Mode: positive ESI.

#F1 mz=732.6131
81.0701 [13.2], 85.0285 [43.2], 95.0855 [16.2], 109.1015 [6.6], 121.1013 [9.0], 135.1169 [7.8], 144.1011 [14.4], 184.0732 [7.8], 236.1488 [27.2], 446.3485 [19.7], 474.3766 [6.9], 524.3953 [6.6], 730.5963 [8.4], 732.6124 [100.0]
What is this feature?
Formula only (level 4): ion C45H82NO6+; adduct uncertain. Retention 22.4 min.
Peak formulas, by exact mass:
81.0701 C6H9+
85.0285 C4H5O2+
95.0855 C7H11+
109.1015 C8H13+
121.1013 C9H13+
135.1169 C10H15+
236.1488 C10H22NO5+
446.3485 C24H48NO6+
524.3953 C30H54NO6+
732.6124 C45H82NO6+ precursor

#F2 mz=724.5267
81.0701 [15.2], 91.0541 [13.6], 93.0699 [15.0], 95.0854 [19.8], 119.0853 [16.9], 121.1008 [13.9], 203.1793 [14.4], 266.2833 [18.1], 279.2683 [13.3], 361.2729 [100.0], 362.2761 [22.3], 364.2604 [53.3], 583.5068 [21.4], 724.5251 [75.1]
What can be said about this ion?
C41H75NO7P+; most likely C41H74NO7P as [M+H]+. No structure assigned. Class: Glycerophospholipids. Estimated probability 1.00. Retention 23.7 min.
Peak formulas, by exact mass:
81.0701 C6H9+
91.0541 C7H7+
93.0699 C7H9+
95.0854 C7H11+
119.0853 C9H11+
121.1008 C9H13+
203.1793 C15H23+
266.2833 C18H36N+
279.2683 C19H35O+
361.2729 C23H37O3+
364.2604 C18H39NO4P+
583.5068 C39H67O3+
724.5251 C41H75NO7P+ precursor

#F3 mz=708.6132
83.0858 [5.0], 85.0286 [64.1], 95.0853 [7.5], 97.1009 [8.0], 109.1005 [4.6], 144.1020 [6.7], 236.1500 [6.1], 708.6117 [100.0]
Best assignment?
Formula only (level 4): ion C43H82NO6+; adduct uncertain. Retention 23.4 min.
Peak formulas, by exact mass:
83.0858 C6H11+
85.0286 C4H5O2+
95.0853 C7H11+
97.1009 C7H13+
109.1005 C8H13+
236.1500 C10H22NO5+
708.6117 C43H82NO6+ precursor

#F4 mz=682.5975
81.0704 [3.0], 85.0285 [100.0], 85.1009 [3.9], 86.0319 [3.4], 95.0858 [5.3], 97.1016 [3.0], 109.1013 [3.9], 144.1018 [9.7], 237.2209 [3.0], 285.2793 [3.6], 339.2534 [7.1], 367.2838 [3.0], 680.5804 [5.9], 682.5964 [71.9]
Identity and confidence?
The ion is best explained as C41H80NO6+. Retention 22.7 min.
Peak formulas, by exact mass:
85.0285 C4H5O2+
95.0858 C7H11+
339.2534 C20H35O4+
682.5964 C41H80NO6+ precursor

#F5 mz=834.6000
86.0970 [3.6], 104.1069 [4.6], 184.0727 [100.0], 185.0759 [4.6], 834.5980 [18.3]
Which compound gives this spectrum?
Lipid PC 40:6 (C48H84NO8P, [M+H]+); chains and positions are not fixed. Estimated probability 0.98. Retention 23.0 min.
Peak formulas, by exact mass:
104.1069 C5H14NO+
834.5980 C48H85NO8P+ precursor

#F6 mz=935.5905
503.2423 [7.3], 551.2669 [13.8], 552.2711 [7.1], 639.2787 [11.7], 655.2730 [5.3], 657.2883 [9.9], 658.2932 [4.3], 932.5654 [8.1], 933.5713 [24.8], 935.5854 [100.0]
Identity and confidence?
No annotation. Retention 22.7 min.

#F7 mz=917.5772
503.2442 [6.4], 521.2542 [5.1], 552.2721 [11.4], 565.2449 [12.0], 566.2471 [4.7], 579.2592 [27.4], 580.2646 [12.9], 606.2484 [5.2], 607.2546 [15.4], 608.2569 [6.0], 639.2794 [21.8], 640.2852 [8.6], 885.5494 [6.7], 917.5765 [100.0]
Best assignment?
No confident match or formula. Retention 23.4 min.

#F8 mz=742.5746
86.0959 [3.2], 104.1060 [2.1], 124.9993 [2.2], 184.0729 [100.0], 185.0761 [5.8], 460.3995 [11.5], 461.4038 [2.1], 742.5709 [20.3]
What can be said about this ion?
ether phosphatidylcholine; PC O-34:3; C42H80NO7P; [M+H]+. Retention 23.0 min.

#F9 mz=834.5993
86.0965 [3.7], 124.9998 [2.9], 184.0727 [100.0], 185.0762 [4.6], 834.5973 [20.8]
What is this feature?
Level 3: PC 40:6 | C48H84NO8P | [M+H]+. Retention 23.8 min.

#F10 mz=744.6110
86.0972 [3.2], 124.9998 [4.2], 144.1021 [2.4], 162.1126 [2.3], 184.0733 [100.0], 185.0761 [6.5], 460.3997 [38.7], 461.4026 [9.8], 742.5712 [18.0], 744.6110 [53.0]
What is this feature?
Unknown. Retention 23.1 min.

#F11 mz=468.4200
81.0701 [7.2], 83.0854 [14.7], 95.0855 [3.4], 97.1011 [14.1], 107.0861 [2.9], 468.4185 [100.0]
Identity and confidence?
C32H54NO+ fits the precursor and fragments; [M+H]+ of C32H53NO. Structure not assigned. Retention 23.1 min.
Peak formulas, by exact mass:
81.0701 C6H9+
83.0854 C6H11+
95.0855 C7H11+
97.1011 C7H13+
107.0861 C8H11+
468.4185 C32H54NO+ precursor

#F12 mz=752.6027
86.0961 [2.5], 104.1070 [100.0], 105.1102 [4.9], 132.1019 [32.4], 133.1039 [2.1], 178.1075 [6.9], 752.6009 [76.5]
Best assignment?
Best ion formula, uncertain: C44H82NO8+. Retention 22.6 min.
Peak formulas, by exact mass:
104.1070 C5H14NO+
132.1019 C6H14NO2+
178.1075 C7H16NO4+
752.6009 C44H82NO8+ precursor

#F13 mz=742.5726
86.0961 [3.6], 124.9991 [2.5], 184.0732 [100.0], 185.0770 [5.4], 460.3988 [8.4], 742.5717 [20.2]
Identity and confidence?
ether phosphatidylcholine; PC O-34:3; C42H80NO7P; [M+H]+. Retention 23.6 min.

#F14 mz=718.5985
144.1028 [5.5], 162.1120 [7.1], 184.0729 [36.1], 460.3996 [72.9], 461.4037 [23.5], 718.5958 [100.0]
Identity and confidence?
No confident match or formula. Retention 22.7 min.

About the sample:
Organism or sample type: Orbicella faveolata
MS platform: impact II
Study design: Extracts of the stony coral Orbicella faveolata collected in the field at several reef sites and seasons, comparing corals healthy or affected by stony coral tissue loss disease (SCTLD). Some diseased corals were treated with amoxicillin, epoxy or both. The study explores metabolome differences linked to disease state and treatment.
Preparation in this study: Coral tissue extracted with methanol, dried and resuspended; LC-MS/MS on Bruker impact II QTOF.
Sample: treatment: epoxy; setting: ECA; material: coral tissue extract; time: Winter; health: healthy (SCTLD absent)
Project: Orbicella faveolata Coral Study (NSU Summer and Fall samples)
